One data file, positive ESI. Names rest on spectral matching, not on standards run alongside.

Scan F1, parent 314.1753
high (> 40 %):
314.1747 [precursor] 58.0656 [C3H8N+]
mid (10–40 %):
107.0492 [C7H7O+] 269.1175 [C17H17O3+ (loss of C2H7N)] 265.0855
low (≤ 10 %):
175.0753 [C11H11O2+ (loss of C8H13NO)] 237.0916 [C16H13O2+ (loss of C3H11NO)] 297.1109 271.1328 [C17H19O3+ (loss of C2H5N)] 137.0594 [C8H9O2+ (loss of C11H15NO)]
Annotation: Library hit: Lotusine; C19H24NO3; [M]+; C(c1ccc(O)cc1)C1c2cc(OC)c(O)cc2CC[N+]1(C)C. Ambiguous: Magnocurarine (COc1cc2c(cc1O)C(Cc1ccc(O)cc1)[N+](C)(C)CC2) fits too. Retention time: 0.6 min.

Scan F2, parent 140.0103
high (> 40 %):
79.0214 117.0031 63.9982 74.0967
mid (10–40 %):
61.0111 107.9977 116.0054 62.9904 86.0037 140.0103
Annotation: Not annotated. Retention time: 0.6 min.

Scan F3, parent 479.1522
high (> 40 %):
203.0526 [C6H12NaO6+] 479.1511 [precursor]
mid (10–40 %):
85.0284 [C4H5O2+] 299.0874
low (≤ 10 %):
153.0181 [C7H5O4+] 142.1805 326.8135 458.7302 71.0494 [C4H7O+] 115.1364
Annotation: Composition C21H28NaO11+; not identified further. Confidence 0.91. Retention time: 0.6 min.

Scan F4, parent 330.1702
high (> 40 %):
192.1018 [C11H14NO2+ (*C1c2cc(O)c(OC)cc2CCN1C)]
mid (10–40 %):
330.1699 [precursor] 137.0595 [C8H9O2+ (*Cc1ccc(OC)c(O)c1)] 175.0750 [C11H11O2+ (loss of C8H13NO2)]
low (≤ 10 %):
143.0491 [C10H7O+ (loss of C9H17NO3)] 299.1279 [C18H19O4+ (loss of CH5N)] 151.0756 [C9H11O2+ (loss of C10H13NO2)] 267.1002
Annotation: Level 2: Reticuline | C19H23NO4 | [M+H]+ | COc1ccc(CC2c3cc(O)c(OC)cc3CCN2C)cc1O. Retention time: 0.6 min.

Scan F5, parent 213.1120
high (> 40 %):
111.0440 [C6H7O2+ (loss of C5H10O2)] 167.1066 [C10H15O2+ (loss of CH2O2)] 181.0857 [C10H13O3+ (loss of CH4O)] 55.0547 [C4H7+ (loss of C7H10O4)] 71.0494 [C4H7O+ (loss of C7H10O3)] 81.0336 [C5H5O+ (loss of C6H12O3)] 113.0596 [C6H9O2+ (loss of C5H8O2)] 154.0621 [C8H10O3+•] 85.0649 [C5H9O+ (loss of C6H8O3)]
mid (10–40 %):
195.1013 [C11H15O3+ (loss of H2O)]
Annotation: Likely formula C11H16O4 ([M+H]+, ion C11H17O4+). Confidence 0.76. Retention time: 0.7 min.
Structure candidates for C11H16O4 [M+H]+, most likely first: 4-methoxy-2-pentanoyl-2,3-dihydropyran-6-one, CCCCC(=O)C1CC(OC)=CC(=O)O1 0.14; 3-methoxy-2-(2-oxohexyl)-2H-furan-5-one, CCCCC(=O)CC1OC(=O)C=C1OC 0.03; something else 0.83

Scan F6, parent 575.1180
high (> 40 %):
395.0763 [C21H15O8+ (loss of C9H8O4)] 123.0442 [C7H7O2+]
mid (10–40 %):
283.0598 423.0712 [C22H15O9+ (loss of C8H8O3)] 353.0641 297.0386 [C16H9O6+] 258.0525 [C14H10O5+•] 285.0401 [C15H9O6+]
low (≤ 10 %):
299.0556 [C16H11O6+] 311.0561
Annotation: C30H22O12, [M+H]+: c12c(cc(O)c3c1OC(c1ccc(O)c(O)c1)C(O)C3)OC(=O)C21c2c(O)cc(O)cc2OC1c1ccc(O)c(O)c1 or an isomer (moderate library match). Retention time: 0.7 min.

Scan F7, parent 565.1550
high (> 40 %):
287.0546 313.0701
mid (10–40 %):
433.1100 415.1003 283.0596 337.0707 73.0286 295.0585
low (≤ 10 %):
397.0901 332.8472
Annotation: No confident match or formula. Retention time: 0.8 min.

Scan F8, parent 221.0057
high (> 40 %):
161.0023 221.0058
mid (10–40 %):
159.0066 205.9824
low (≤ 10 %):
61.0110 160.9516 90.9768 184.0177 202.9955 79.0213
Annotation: Unassigned. Retention time: 0.8 min.

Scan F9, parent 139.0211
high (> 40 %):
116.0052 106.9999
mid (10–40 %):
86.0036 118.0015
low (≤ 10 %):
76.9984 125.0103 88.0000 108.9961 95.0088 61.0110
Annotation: Not annotated. Retention time: 0.9 min.

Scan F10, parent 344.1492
high (> 40 %):
297.1120 [C18H17O4+ (loss of CH5NO)] 265.0856 [C17H13O3+ (loss of C2H9NO2)] 284.1042 [C17H16O4+•]
mid (10–40 %):
344.1484 [precursor] 282.0882 [C17H14O4+•] 237.0909 [C16H13O2+ (loss of C3H9NO3)]
low (≤ 10 %):
283.0945 269.0802 [C16H13O4+ (loss of C3H9NO)] 219.0805 [C16H11O+ (loss of C3H11NO4)] 251.0695
Annotation: Composition C19H22NO5+; not identified further. Confidence 1.00. Retention time: 0.9 min.

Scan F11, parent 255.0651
high (> 40 %):
237.0547 [C15H9O3+ (loss of H2O)] 255.0653 [precursor] 209.0598 [C14H9O2+ (loss of CH2O2)] 240.0417 [C14H8O4+•]
mid (10–40 %):
181.0646 [C13H9O+ (loss of C2H2O3)]
low (≤ 10 %):
176.9501 148.9556 132.9608 153.0694 194.9617
Annotation: Likely formula C15H10O4 ([M+H]+, ion C15H11O4+). Confidence 0.93. Retention time: 0.9 min.
Structure candidates for C15H10O4 [M+H]+, most likely first: 1-Hydroxy-2-methoxyanthraquinone, COc1ccc2c(c1O)C(=O)c1ccccc1C2=O 0.14; 2-Hydroxy-1-methoxy anthraquinone, COc1c(O)ccc2c1C(=O)c1ccccc1C2=O 0.10; 5-hydroxy-9-methoxyanthracene-1,4-dione, COc1c2c(cc3c(O)cccc13)C(=O)C=CC2=O 0.03; something else 0.73

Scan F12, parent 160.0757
high (> 40 %):
160.0756 [precursor] 117.0572 [C8H7N+•]
low (≤ 10 %):
105.0699 [C8H9+ (loss of C2HNO)] 91.0542 [C7H7+ (loss of C3H3NO)] 132.0807 [C9H10N+ (loss of CO)] 116.0052 118.0650 [C8H8N+ (loss of C2H2O)] 131.0728 106.9999 115.0542
Annotation: Likely formula C10H9NO ([M+H]+, ion C10H10NO+). Likely class: Indoles and derivatives. Confidence 0.89. Retention time: 1.0 min.

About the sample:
Instrument: Q Exactive
Preparation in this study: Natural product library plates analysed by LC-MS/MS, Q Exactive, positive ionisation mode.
Study design: A library of natural product samples arranged in multi-well plates was profiled by LC-MS/MS in positive mode on a Q Exactive for GNPS spectral library building. No treatment comparison is designed.
Material: natural product library plate
Method: Q Exactive, positive mode
Project: NIH NPAC ACONN Natural Products - Q-Exactive - Positive
